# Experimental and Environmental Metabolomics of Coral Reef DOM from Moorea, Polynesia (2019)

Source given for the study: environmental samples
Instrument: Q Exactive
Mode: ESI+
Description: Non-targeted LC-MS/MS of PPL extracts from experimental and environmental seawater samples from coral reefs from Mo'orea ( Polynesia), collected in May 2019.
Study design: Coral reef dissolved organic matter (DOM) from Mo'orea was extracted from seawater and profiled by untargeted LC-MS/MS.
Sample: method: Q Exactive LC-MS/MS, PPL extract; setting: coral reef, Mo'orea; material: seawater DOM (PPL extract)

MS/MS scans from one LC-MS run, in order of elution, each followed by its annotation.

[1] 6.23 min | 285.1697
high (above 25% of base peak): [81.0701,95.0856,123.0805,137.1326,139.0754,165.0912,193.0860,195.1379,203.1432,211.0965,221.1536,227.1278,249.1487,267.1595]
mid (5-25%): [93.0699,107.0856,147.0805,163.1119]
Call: Fragments: 249.1487 C15H21O3+, 227.1278 C12H19O4+, 211.0965 C11H15O4+, 165.0912 C10H13O2+, 139.0754 C8H11O2+, 137.1326 C10H17+. Likely formula C15H24O5 ([M+H]+, ion C15H25O5+). Confidence 0.93.

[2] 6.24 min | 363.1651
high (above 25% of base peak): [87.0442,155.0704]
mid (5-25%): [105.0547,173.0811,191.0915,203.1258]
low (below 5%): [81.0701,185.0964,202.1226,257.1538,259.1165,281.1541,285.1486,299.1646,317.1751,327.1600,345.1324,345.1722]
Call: Fragment formulas: 191.0915 C8H15O5+, 173.0811 C8H13O4+, 155.0704 C8H11O3+, 105.0547 C4H9O3+, 87.0442 C4H7O2+. Likely formula C16H26O9 ([M+H]+, ion C16H27O9+). Confidence 0.97.
Chance of each structure for C16H26O9 [M+H]+: CC(O)CC(=O)OC(C)CC(=O)OC(C)CC(=O)OC(C)CC(=O)O 50%; something else 50%

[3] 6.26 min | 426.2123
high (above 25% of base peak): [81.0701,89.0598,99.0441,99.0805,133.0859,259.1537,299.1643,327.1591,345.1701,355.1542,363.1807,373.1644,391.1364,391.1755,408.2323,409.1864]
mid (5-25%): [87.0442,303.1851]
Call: Fragment formulas: 391.1755 C21H27O7+, 373.1644 C21H25O6+, 99.0441 C5H7O2+, 89.0598 C4H9O2+. Likely formula C21H28O8 ([M+NH4]+, ion C21H32NO8+). Confidence 0.95.

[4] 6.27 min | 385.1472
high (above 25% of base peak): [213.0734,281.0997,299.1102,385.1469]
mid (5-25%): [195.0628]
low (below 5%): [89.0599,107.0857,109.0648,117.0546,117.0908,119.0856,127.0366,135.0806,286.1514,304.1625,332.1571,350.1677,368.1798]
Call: Main product ions: 281.0997 C12H18NaO6+, 213.0734 C8H14NaO5+. Likely formula C16H26O9 ([M+Na]+, ion C16H26NaO9+). Confidence 0.98.
Chance of each structure for C16H26O9 [M+Na]+: CC(O)CC(=O)OC(C)CC(=O)OC(C)CC(=O)OC(C)CC(=O)O 46%; CCC(O)C(=O)OC(CC)C(=O)OC(CC)C(=O)OC(CC)C(=O)O 4%; something else 50%

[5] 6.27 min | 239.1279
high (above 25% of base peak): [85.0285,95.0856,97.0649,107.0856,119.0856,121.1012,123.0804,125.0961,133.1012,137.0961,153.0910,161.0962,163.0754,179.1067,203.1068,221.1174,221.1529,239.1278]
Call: Fragments: 221.1174 C13H17O3+, 179.1067 C11H15O2+, 137.0961 C9H13O+, 125.0961 C8H13O+, 107.0856 C8H11+, 85.0285 C4H5O2+. Likely formula C13H18O4 ([M+H]+, ion C13H19O4+). Confidence 0.94.

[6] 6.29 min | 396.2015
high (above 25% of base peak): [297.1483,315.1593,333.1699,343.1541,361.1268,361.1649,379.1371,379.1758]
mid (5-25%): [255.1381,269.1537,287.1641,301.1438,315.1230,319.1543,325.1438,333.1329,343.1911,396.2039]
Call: Fragment formulas: 379.1758 C20H27O7+, 361.1649 C20H25O6+, 343.1541 C20H23O5+, 333.1699 C19H25O5+, 315.1593 C19H23O4+, 297.1483 C19H21O3+. Likely formula C20H26O7 ([M+NH4]+, ion C20H30NO7+). Confidence 0.97.

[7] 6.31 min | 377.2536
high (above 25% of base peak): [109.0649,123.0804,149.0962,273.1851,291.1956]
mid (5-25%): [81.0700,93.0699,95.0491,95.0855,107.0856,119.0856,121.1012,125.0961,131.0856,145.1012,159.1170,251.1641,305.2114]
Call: Main product ions: 291.1956 C18H27O3+, 273.1851 C18H25O2+, 149.0962 C10H13O+, 123.0804 C8H11O+, 109.0649 C7H9O+, 81.0700 C6H9+. Likely formula C19H36O7 ([M+H]+, ion C19H37O7+). Likely class: Fatty Acyls. Confidence 0.99.

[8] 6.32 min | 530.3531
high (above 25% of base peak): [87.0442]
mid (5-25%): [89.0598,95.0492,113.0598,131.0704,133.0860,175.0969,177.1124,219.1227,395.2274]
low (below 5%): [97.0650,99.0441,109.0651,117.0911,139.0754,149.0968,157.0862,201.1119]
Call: Peaks explained: 131.0704 C6H11O3+, 89.0598 C4H9O2+, 87.0442 C4H7O2+. Likely formula C24H48O11 ([M+NH4]+, ion C24H52NO11+). Confidence 0.95.

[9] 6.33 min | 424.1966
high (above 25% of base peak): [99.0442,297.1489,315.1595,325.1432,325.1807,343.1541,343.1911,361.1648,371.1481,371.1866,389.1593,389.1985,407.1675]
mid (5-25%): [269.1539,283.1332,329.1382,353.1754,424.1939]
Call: Fragment formulas: 389.1593 C21H25O7+, 361.1648 C20H25O6+, 343.1541 C20H23O5+. Likely formula C21H26O8 ([M+NH4]+, ion C21H30NO8+). Confidence 0.91.

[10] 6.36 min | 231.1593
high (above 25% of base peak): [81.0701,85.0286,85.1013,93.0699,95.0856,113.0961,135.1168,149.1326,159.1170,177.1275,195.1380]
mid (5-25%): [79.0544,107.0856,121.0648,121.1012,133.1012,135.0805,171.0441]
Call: Main product ions: 135.1168 C10H15+, 113.0961 C7H13O+, 95.0856 C7H11+. Likely formula C12H22O4 ([M+H]+, ion C12H23O4+). Confidence 0.97.

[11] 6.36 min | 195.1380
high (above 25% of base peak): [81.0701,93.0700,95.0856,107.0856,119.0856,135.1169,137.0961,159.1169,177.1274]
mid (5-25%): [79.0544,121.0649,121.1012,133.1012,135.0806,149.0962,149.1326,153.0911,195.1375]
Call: Main product ions: 177.1274 C12H17O+, 135.1169 C10H15+, 93.0700 C7H9+. The ion is C12H19O2+. May be an in-source fragment. Confidence 1.00. May be an in-source fragment of 10.

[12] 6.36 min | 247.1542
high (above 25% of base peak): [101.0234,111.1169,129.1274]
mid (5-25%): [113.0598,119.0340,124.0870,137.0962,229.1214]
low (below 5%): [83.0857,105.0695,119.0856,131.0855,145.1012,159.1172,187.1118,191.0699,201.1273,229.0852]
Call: Fragments: 129.1274 C8H17O+, 111.1169 C8H15+, 101.0234 C4H5O3+. Likely formula C12H22O5 ([M+H]+, ion C12H23O5+). Confidence 0.98.
